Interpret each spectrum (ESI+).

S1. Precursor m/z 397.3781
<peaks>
<ion mz="159.149" intensity="100" label="C8H19N2O+"/>
<ion mz="86.096" intensity="70" label="C5H12N+"/>
<ion mz="142.123" intensity="37" label="C8H16NO+"/>
<ion mz="397.379" intensity="37" label="C24H49N2O2+ (precursor)"/>
<ion mz="341.353" intensity="15" label="C21H45N2O+ loss of C3H4O"/>
<ion mz="324.325" intensity="14" label="C21H42NO+ loss of C3H7NO"/>
<ion mz="86.060" intensity="4"/>
<ion mz="160.153" intensity="3"/>
<ion mz="143.126" intensity="3"/>
<ion mz="379.311" intensity="2"/>
</peaks>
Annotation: Ion C24H49N2O2+, likely [M+H]+ of C24H48N2O2; structure open. It comes off at 458 s.
Chance of each structure for C24H48N2O2 [M+H]+: CCCCCCCCCCCCCCCC(=O)NCCCCCNC(=O)CC (in silico): 0.13; something else: 0.87

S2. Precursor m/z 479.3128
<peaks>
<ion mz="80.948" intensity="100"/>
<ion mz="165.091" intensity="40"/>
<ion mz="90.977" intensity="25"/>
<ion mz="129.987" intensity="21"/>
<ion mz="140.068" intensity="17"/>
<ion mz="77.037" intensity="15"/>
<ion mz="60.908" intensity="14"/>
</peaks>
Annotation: Unknown. It comes off at 461 s.

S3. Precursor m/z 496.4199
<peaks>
<ion mz="89.060" intensity="100"/>
<ion mz="133.086" intensity="65"/>
<ion mz="283.174" intensity="48" label="C12H27O7+"/>
<ion mz="177.112" intensity="16"/>
<ion mz="195.123" intensity="3"/>
<ion mz="292.738" intensity="3"/>
<ion mz="363.948" intensity="3"/>
<ion mz="284.178" intensity="3"/>
<ion mz="381.955" intensity="2"/>
<ion mz="454.190" intensity="2"/>
</peaks>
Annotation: Ion C26H58NO7+, likely [M+NH4]+ of C26H54O7; structure open. Class: Organooxygen compounds. It comes off at 458 s.
Chance of each structure for C26H54O7 [M+NH4]+: 3,6,9,12,15,18-Hexaoxadotriacontan-1-ol, CCCCCCCCCCCCCCOCCOCCOCCOCCOCCOCCO: 0.30; CCCCCCCCCCCCC(C)OCCOCCOCCOCCOCCOCCO (in silico): 0.07; something else: 0.63

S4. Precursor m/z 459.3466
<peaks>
<ion mz="165.091" intensity="100" label="C10H13O2+"/>
<ion mz="95.085" intensity="17" label="C7H11+"/>
<ion mz="205.122" intensity="15" label="C13H17O2+"/>
<ion mz="109.101" intensity="13" label="C8H13+"/>
<ion mz="177.091" intensity="11" label="C11H13O2+"/>
<ion mz="441.336" intensity="11" label="C29H45O3+ loss of H2O"/>
<ion mz="149.097" intensity="11" label="C10H13O+"/>
<ion mz="81.070" intensity="11" label="C6H9+"/>
<ion mz="459.350" intensity="10" label="C29H47O4+ (precursor)"/>
<ion mz="69.070" intensity="9" label="C5H9+"/>
<ion mz="413.342" intensity="9" label="C28H45O2+ loss of CH2O2"/>
<ion mz="135.117" intensity="9" label="C10H15+"/>
<ion mz="107.086" intensity="8" label="C8H11+"/>
<ion mz="123.117" intensity="8" label="C9H15+"/>
</peaks>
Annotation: The ion is C29H47O4+. It comes off at 466 s.

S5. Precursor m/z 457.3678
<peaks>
<ion mz="411.361" intensity="100" label="C29H47O+ loss of CH2O2"/>
<ion mz="203.179" intensity="62" label="C15H23+"/>
<ion mz="163.148" intensity="56" label="C12H19+"/>
<ion mz="191.180" intensity="51" label="C14H23+"/>
<ion mz="95.085" intensity="36" label="C7H11+"/>
<ion mz="109.101" intensity="31" label="C8H13+"/>
<ion mz="189.164" intensity="31" label="C14H21+"/>
<ion mz="135.117" intensity="30" label="C10H15+"/>
<ion mz="107.085" intensity="29" label="C8H11+"/>
<ion mz="121.101" intensity="27" label="C9H13+"/>
<ion mz="149.133" intensity="26" label="C11H17+"/>
<ion mz="177.163" intensity="21" label="C13H21+"/>
<ion mz="133.101" intensity="21" label="C10H13+"/>
<ion mz="165.091" intensity="20" label="C10H13O2+"/>
</peaks>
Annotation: Ion C30H49O3+, likely [M+H]+ of C30H48O3; structure open. Class: Prenol lipids. It comes off at 456 s.
Chance of each structure for C30H48O3 [M+H]+: Oleanolic acid, CC1(C)CCC2(C(=O)O)CCC3(C)C(=CCC4C5(C)CCC(O)C(C)(C)C5CCC43C)C2C1: 0.30; Ursolic acid, CC1CCC2(C(=O)O)CCC3(C)C(=CCC4C5(C)CCC(O)C(C)(C)C5CCC43C)C2C1C: 0.15; CC(C)=C1CCC2(C(=O)O)CCC3(C)C(CCC4C5(C)CCC(O)C(C)(C)C5CCC43C)C12: 0.08; 28-oxoallobetulin, CC1(C)CCC23CCC4(C)C(CCC5C6(C)CCC(O)C(C)(C)C6CCC54C)C2C1OC3=O: 0.04; Maprounic acid, CC1(C)CCC2(C(=O)O)CC=C3C(C)(CCC4C3(C)CCC3C(C)(C)C(O)CCC43C)C2C1: 0.03; something else: 0.40

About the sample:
Species: Homo sapiens
Mass spectrometer: Q Exactive
Run details: method: C18 RP UHPLC positive, Q Exactive; material: stool; treatment: stored dry (no buffer)
Dataset: Neurogerm Core buffer-stored samples.
Repository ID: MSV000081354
